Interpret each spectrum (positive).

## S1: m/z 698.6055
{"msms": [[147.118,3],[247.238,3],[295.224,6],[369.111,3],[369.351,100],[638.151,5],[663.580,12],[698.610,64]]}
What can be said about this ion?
Likely formula C45H76O4 ([M+NH4]+, ion C45H80NO4+). Likely class: Steroids and steroid derivatives. (p = 0.97). RT = 512 s.
Peak assignments: 698.610 precursor | 369.351 C27H45+

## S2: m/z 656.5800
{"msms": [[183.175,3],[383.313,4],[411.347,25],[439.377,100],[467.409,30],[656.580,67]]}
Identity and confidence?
[M+NH4]+ of TG 36:0, C39H74O6 (rule-based lipid annotation). Sum composition; the individual chains are not resolved. RT = 520 s.
Peak assignments: 656.580 precursor | 467.409 C29H55O4+ | 439.377 C27H51O4+ | 411.347 C25H47O4+ | 383.313 C23H43O4+

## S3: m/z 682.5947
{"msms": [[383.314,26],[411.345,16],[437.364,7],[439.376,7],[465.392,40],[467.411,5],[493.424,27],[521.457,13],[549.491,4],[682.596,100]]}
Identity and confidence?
Lipid: TG 38:1 (C41H76O6, [M+NH4]+). RT = 525 s.
Peak assignments: 682.596 precursor | 521.457 C33H61O4+ | 493.424 C31H57O4+ | 467.411 C29H55O4+ | 465.392 C29H53O4+ | 439.376 C27H51O4+ | 437.364 C27H49O4+ | 411.345 C25H47O4+ | 383.314 C23H43O4+

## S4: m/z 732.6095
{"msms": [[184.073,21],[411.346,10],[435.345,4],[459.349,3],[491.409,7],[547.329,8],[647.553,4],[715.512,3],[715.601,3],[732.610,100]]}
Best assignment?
Lipid: TG 42:4 (C45H78O6, [M+NH4]+). RT = 528 s.
Peak assignments: 732.610 precursor | 647.553 C40H73NO5+• | 491.409 C31H55O4+ | 459.349 C29H47O4+ | 435.345 C27H47O4+ | 411.346 C25H47O4+

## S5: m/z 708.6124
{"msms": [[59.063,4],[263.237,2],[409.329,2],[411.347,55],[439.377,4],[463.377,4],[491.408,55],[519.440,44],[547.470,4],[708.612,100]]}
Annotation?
triacylglycerol; TG 40:2; C43H78O6; [M+NH4]+. RT = 530 s.
Peak assignments: 708.612 precursor | 547.470 C35H63O4+ | 519.440 C33H59O4+ | 491.408 C31H55O4+ | 463.377 C29H51O4+ | 439.377 C27H51O4+ | 411.347 C25H47O4+ | 263.237 C18H31O+

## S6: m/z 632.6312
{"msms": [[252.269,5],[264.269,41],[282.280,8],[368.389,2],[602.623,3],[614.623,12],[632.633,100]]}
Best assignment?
The ion is C42H82NO2+. Likely class: Sphingolipids. (p = 1.00). RT = 533 s.
Peak assignments: 632.633 precursor | 614.623 C42H80NO+ (H2O lost) | 602.623 C41H80NO+ (CH2O lost) | 368.389 C24H50NO+ | 282.280 C18H36NO+ | 264.269 C18H34N+ | 252.269 C17H34N+

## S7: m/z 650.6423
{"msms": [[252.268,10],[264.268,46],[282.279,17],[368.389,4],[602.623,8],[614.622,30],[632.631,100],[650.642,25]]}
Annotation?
Lipid: Cer 18:1;O2/24:0 (C42H83NO3, [M+H]+). RT = 533 s.
Peak assignments: 650.642 precursor | 632.631 C42H82NO2+ (H2O lost) | 614.622 C42H80NO+ (2 H2O lost) | 602.623 C41H80NO+ (CH4O2 lost) | 368.389 C24H50NO+ | 282.279 C18H36NO+ | 264.268 C18H34N+ | 252.268 C17H34N+

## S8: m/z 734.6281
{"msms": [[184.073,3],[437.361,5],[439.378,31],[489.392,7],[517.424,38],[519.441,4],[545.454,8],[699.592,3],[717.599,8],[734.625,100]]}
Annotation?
triacylglycerol; TG 42:3; C45H80O6; [M+NH4]+. Only the total of carbons and double bonds is known. RT = 538 s.
Peak assignments: 734.625 precursor | 717.599 C45H81O6+ (NH3 lost) | 699.592 C45H79O5+ (H2O + NH3 lost) | 545.454 C35H61O4+ | 519.441 C33H59O4+ | 517.424 C33H57O4+ | 489.392 C31H53O4+ | 439.378 C27H51O4+ | 437.361 C27H49O4+

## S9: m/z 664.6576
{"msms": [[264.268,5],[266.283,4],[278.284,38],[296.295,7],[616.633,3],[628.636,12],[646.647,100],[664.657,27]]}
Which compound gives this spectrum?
Likely formula C43H85NO3 ([M+H]+, ion C43H86NO3+). Likely class: Sphingolipids. (p = 0.99). RT = 541 s.
Peak assignments: 664.657 precursor | 646.647 C43H84NO2+ (H2O lost) | 628.636 C43H82NO+ (2 H2O lost) | 296.295 C19H38NO+ | 278.284 C19H36N+ | 264.268 C18H34N+

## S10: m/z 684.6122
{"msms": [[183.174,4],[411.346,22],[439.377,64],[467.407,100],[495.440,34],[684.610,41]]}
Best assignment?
[M+NH4]+ of TG 38:0, C41H78O6 (rule-based lipid annotation). Sum composition; the individual chains are not resolved. RT = 543 s.
Peak assignments: 684.610 precursor | 495.440 C31H59O4+ | 467.407 C29H55O4+ | 439.377 C27H51O4+ | 411.346 C25H47O4+

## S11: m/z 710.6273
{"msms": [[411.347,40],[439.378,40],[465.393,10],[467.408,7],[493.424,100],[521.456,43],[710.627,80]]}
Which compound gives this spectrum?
triacylglycerol; TG 40:1; C43H80O6; [M+NH4]+. RT = 545 s.
Peak assignments: 710.627 precursor | 521.456 C33H61O4+ | 493.424 C31H57O4+ | 467.408 C29H55O4+ | 465.393 C29H53O4+ | 439.378 C27H51O4+ | 411.347 C25H47O4+

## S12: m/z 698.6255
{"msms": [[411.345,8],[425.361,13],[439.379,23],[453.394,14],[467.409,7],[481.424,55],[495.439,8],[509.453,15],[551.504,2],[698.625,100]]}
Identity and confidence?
[M+NH4]+ of TG 39:0, C42H80O6 (rule-based lipid annotation). RT = 556 s.
Peak assignments: 698.625 precursor | 551.504 C35H67O4+ | 495.439 C31H59O4+ | 481.424 C30H57O4+ | 467.409 C29H55O4+ | 453.394 C28H53O4+ | 439.379 C27H51O4+ | 425.361 C26H49O4+ | 411.345 C25H47O4+

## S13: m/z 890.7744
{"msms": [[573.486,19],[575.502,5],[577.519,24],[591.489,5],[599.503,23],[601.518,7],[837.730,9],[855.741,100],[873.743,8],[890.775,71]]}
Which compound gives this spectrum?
Likely formula C55H100O7 ([M+NH4]+, ion C55H104NO7+). Likely class: Glycerolipids. (p = 0.99). RT = 557 s.
Peak assignments: 890.775 precursor | 855.741 C55H99O6+ (H2O + NH3 lost) | 837.730 C55H97O5+ (2 H2O + NH3 lost) | 601.518 C39H69O4+ | 577.519 C37H69O4+ | 575.502 C37H67O4+ | 573.486 C37H65O4+

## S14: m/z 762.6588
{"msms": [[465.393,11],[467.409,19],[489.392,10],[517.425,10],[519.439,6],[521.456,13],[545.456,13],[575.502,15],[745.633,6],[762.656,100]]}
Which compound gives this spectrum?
[M+NH4]+ of TG 44:3, C47H84O6 (rule-based lipid annotation). RT = 561 s.
Peak assignments: 762.656 precursor | 745.633 C47H85O6+ (NH3 lost) | 575.502 C37H67O4+ | 545.456 C35H61O4+ | 521.456 C33H61O4+ | 519.439 C33H59O4+ | 517.425 C33H57O4+ | 489.392 C31H53O4+ | 467.409 C29H55O4+ | 465.393 C29H53O4+

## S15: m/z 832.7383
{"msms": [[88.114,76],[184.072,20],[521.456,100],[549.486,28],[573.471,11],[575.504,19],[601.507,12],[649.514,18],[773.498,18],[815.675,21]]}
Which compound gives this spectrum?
The ion is C52H98NO6+. Likely class: Glycerolipids. (p = 0.97). RT = 562 s.
Peak assignments: 601.507 C38H67NO4+• | 575.504 C37H67O4+ | 549.486 C35H65O4+ | 521.456 C33H61O4+ | 184.072 C9H12O4+•

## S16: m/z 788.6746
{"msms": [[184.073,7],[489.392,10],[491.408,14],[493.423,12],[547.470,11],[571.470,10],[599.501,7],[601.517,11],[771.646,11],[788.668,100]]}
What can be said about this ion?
triacylglycerol; TG 46:4; C49H86O6; [M+NH4]+. RT = 564 s.
Peak assignments: 788.668 precursor | 771.646 C49H87O6+ (NH3 lost) | 601.517 C39H69O4+ | 599.501 C39H67O4+ | 571.470 C37H63O4+ | 547.470 C35H63O4+ | 493.423 C31H57O4+ | 491.408 C31H55O4+ | 489.392 C31H53O4+

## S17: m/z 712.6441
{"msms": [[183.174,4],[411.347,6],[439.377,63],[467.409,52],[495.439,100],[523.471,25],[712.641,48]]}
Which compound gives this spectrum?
triacylglycerol; TG 40:0; C43H82O6; [M+NH4]+. RT = 566 s.
Peak assignments: 712.641 precursor | 523.471 C33H63O4+ | 495.439 C31H59O4+ | 467.409 C29H55O4+ | 439.377 C27H51O4+ | 411.347 C25H47O4+

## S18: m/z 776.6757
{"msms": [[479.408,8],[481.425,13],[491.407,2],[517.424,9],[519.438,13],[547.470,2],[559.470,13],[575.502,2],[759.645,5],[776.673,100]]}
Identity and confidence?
[M+NH4]+ of TG 45:3, C48H86O6 (rule-based lipid annotation). Only the total of carbons and double bonds is known. RT = 568 s.
Peak assignments: 776.673 precursor | 575.502 C37H67O4+ | 559.470 C36H63O4+ | 547.470 C35H63O4+ | 519.438 C33H59O4+ | 517.424 C33H57O4+ | 491.407 C31H55O4+ | 481.425 C30H57O4+ | 479.408 C30H55O4+

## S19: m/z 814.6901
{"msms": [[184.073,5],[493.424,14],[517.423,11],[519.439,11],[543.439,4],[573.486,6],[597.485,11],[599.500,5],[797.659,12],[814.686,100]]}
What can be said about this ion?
[M+NH4]+ of TG 48:5, C51H88O6 (rule-based lipid annotation). RT = 569 s.
Peak assignments: 814.686 precursor | 599.500 C39H67O4+ | 597.485 C39H65O4+ | 573.486 C37H65O4+ | 543.439 C35H59O4+ | 519.439 C33H59O4+ | 517.423 C33H57O4+ | 493.424 C31H57O4+

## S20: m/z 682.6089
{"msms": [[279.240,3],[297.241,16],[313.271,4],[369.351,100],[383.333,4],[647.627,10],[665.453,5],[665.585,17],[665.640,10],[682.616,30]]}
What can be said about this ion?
Lipid CE 18:2;O (C45H76O3, [M+NH4]+); chains and positions are not fixed. (p = 0.95). RT = 576 s.
Peak assignments: 682.616 precursor | 665.585 C45H77O3+ (NH3 lost) | 369.351 C27H45+ | 297.241 C18H33O3+

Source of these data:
Organism: Homo sapiens
Material: postmortem serum
Method: positive mode
Clinical group: control (non-SIDS death)
Title: Metabolomics Workbench ST000673 - GNPS - Lipidomics in (SIDS) Sudden Infant Death Syndrome
Keywords: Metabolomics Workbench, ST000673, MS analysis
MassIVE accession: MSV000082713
